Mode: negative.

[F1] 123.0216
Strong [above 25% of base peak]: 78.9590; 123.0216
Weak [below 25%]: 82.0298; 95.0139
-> C3H8O3P-; most likely C3H9O3P as [M-H]-. No structure assigned. Likely class: Organic phosphonic acids and derivatives. tR 5.9 min. CE 40.
Structure candidates for C3H9O3P [M-H]-, most likely first: propylphosphonic acid, CCCP(=O)(O)O, p=28% | propan-2-ylphosphonic acid, CC(C)P(=O)(O)O, p=9% | none of these, p=63%
Peak formulas, by exact mass: 78.9590 O3P- (C3H8 lost) | 123.0216 C3H8O3P- precursor

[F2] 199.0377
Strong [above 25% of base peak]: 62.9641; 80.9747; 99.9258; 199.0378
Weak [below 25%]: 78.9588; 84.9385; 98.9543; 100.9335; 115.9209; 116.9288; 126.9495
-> Composition C5H12O6P-; not identified further. tR 5.9 min. CE 40.
Peak formulas, by exact mass: 78.9588 O3P- (C5H12O3 lost) | 80.9747 H2O3P- (C5H10O3 lost) | 199.0378 C5H12O6P- precursor

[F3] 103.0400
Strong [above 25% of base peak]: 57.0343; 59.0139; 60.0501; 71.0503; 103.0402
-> Composition C4H7O3-; not identified further. tR 5.9 min. CE 40.
Peak formulas, by exact mass: 57.0343 C3H5O- (CH2O2 lost) | 59.0139 C2H3O2- (C2H4O lost) | 103.0402 C4H7O3- precursor

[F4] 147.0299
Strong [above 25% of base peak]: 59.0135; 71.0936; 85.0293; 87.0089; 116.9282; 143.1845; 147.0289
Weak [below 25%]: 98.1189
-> Composition C5H7O5-; not identified further. tR 5.9 min. CE 40.
Peak formulas, by exact mass: 59.0135 C2H3O2- (C3H4O3 lost) | 85.0293 C4H5O2- (CH2O3 lost) | 87.0089 C3H3O3- (C2H4O2 lost) | 147.0289 C5H7O5- precursor

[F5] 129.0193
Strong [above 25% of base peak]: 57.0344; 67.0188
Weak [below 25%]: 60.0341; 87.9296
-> Composition C5H5O4-; not identified further. tR 6.0 min. CE 40.
Peak formulas, by exact mass: 57.0344 C3H5O- (C2O3 lost) | 67.0188 C4H3O- (CH2O3 lost)

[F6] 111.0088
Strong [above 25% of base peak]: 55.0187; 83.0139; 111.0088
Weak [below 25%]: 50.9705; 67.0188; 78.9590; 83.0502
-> Composition C5H3O3-; not identified further. Possibly formed in the source. tR 6.0 min. CE 40.
Peak formulas, by exact mass: 55.0187 C3H3O- (C2O2 lost) | 83.0139 C4H3O2- (CO lost) | 111.0088 C5H3O3- precursor

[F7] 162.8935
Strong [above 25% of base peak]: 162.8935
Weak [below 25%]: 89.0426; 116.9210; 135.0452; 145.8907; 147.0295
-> No confident match or formula. tR 6.0 min. CE 40.

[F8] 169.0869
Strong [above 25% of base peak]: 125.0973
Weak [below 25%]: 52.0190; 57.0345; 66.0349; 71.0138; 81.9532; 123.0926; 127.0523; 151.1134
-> C9H13O3-; most likely C9H14O3 as [M-H]-. No structure assigned. tR 6.0 min. CE 40.
Structure candidates for C9H14O3 [M-H]-, most likely first: CC(=O)C1CC(C(=O)O)C1(C)C, p=7% | 2,2-dimethyl-4-oxocyclohexane-1-carboxylic acid, CC1(C)CC(=O)CCC1C(=O)O, p=7% | 3,3-dimethyl-4-oxocyclohexane-1-carboxylic acid, CC1(C)CC(C(=O)O)CCC1=O, p=5% | 2,2-dimethyl-5-oxocyclohexane-1-carboxylic acid, CC1(C)CCC(=O)CC1C(=O)O, p=4% | 1-methyl-2-oxabicyclo[2.2.2]octane-3-carboxylic acid, CC12CCC(CC1)C(C(=O)O)O2, p=3% | none of these, p=74%
Peak formulas, by exact mass: 71.0138 C3H3O2- (C6H10O lost) | 125.0973 C8H13O- (CO2 lost)

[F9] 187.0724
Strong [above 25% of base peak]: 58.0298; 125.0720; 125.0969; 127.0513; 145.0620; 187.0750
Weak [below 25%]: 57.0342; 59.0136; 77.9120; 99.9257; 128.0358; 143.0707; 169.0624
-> [M-H]- of C7H12N2O4. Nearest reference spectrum Aceglutamide, C(CC(N)=O)C(NC(C)=O)C(=O)O; the fit is partial, so an isomer is as likely. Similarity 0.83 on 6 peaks. tR 6.0 min. CE 40.
Peak formulas, by exact mass: 58.0298 C2H4NO- (C5H7NO3 lost) | 125.0720 C6H9N2O- (CH2O3 lost) | 127.0513 C5H7N2O2- (C2H4O2 lost) | 128.0358 C5H6NO3- (C2H5NO lost) | 145.0620 C5H9N2O3- (C2H2O lost) | 169.0624 C7H9N2O3- (H2O lost)

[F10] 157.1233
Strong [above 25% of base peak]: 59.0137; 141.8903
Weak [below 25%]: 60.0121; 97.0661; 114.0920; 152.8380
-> C9H17O2-; most likely C9H18O2 as [M-H]-. No structure assigned. tR 6.0 min. CE 40.
Peak formulas, by exact mass: 59.0137 C2H3O2- (C7H14 lost) | 97.0661 C6H9O- (C3H8O lost)

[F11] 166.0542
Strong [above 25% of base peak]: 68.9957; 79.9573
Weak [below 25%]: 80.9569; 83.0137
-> Unknown. tR 6.0 min. CE 40.

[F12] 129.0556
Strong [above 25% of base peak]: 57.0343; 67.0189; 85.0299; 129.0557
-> Composition C6H9O3-; not identified further. tR 6.0 min. CE 40.
Peak formulas, by exact mass: 57.0343 C3H5O- (C3H4O2 lost) | 67.0189 C4H3O- (C2H6O2 lost) | 85.0299 C4H5O2- (C2H4O lost) | 129.0557 C6H9O3- precursor

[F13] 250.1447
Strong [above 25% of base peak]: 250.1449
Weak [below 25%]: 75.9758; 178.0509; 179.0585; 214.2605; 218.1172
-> Composition C14H20NO3-; not identified further. tR 6.0 min. CE 40.
Peak formulas, by exact mass: 178.0509 C9H8NO3- (C5H12 lost) | 179.0585 C9H9NO3-• | 250.1449 C14H20NO3- precursor

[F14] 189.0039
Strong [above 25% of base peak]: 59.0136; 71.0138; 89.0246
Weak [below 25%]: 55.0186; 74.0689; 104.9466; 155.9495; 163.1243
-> C6H5O7-; most likely C6H6O7 as [M-H]-. No structure assigned. tR 6.1 min. CE 40.
Peak formulas, by exact mass: 55.0186 C3H3O- (C3H2O6 lost) | 59.0136 C2H3O2- (C4H2O5 lost) | 71.0138 C3H3O2- (C3H2O5 lost) | 89.0246 C3H5O3- (C3O4 lost)

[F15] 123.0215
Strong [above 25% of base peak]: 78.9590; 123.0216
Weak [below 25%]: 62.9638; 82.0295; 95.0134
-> C3H8O3P-; most likely C3H9O3P as [M-H]-. No structure assigned. tR 6.1 min. CE 40.
Structure candidates for C3H9O3P [M-H]-, most likely first: propylphosphonic acid, CCCP(=O)(O)O, p=28% | propan-2-ylphosphonic acid, CC(C)P(=O)(O)O, p=9% | none of these, p=63%
Peak formulas, by exact mass: 78.9590 O3P- (C3H8 lost) | 123.0216 C3H8O3P- precursor

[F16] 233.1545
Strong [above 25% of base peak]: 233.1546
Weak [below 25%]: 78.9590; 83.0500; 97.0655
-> Composition C15H21O2-; not identified further. tR 6.1 min. CE 40.
Peak formulas, by exact mass: 83.0500 C5H7O- (C10H14O lost) | 97.0655 C6H9O- (C9H12O lost) | 233.1546 C15H21O2- precursor

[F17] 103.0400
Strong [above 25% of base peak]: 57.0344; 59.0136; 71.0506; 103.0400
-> Composition C4H7O3-; not identified further. tR 6.1 min. CE 40.
Peak formulas, by exact mass: 57.0344 C3H5O- (CH2O2 lost) | 59.0136 C2H3O2- (C2H4O lost) | 103.0400 C4H7O3- precursor

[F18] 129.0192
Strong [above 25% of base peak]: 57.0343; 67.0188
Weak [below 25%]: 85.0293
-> Composition C5H5O4-; not identified further. tR 6.1 min. CE 40.
Peak formulas, by exact mass: 57.0343 C3H5O- (C2O3 lost) | 67.0188 C4H3O- (CH2O3 lost) | 85.0293 C4H5O2- (CO2 lost)

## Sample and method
Instrument: Thermo Q Exactive HF-X Orbitrap
Study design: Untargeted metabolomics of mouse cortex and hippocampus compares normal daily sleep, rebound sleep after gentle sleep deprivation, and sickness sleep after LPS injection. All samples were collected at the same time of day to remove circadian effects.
Preparation in this study: Tissue (10 mg) extracted in 80% methanol with heavy-labelled internal standards; HILIC ZIC-pHILIC pH 9; Q Exactive HF-X, positive/negative polarity switching, full MS; pooled QC injected regularly.
This injection: method: data-dependent MS/MS, negative mode; run type: pooled QC; chromatography: HILIC; SeQuant ZIC- pHILIC (150 x 2.1mm,5um); material: Brain
Project: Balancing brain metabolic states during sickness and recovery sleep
